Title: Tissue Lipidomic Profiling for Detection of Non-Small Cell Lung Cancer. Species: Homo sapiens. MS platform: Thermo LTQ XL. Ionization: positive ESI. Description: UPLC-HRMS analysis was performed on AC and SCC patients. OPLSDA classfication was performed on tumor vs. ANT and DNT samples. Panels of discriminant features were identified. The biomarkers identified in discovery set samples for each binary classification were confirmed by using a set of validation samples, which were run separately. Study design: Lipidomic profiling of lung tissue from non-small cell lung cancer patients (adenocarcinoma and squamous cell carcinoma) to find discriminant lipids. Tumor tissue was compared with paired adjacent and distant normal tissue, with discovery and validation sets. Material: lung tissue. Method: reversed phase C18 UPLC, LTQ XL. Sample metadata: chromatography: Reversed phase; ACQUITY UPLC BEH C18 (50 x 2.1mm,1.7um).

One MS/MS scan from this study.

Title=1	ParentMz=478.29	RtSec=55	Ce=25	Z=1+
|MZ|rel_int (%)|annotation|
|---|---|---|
|122.9635|28||
|143.8943|24||
|156.8861|31||
|160.1392|24||
|161.8340|24||
|197.1772|86||
|199.1005|52||
|204.2121|28||
|257.2967|35||
|283.7361|86||
|308.8701|30||
|337.2748|34|C21H37O3+ loss of C2H8NO4P|
|385.2730|34||
|389.6674|33||
|403.3816|25||
|419.2450|100||
|442.6517|39||
//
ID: lysophosphatidylethanolamine; LPE 18:2; C23H44NO7P; [M+H]+.
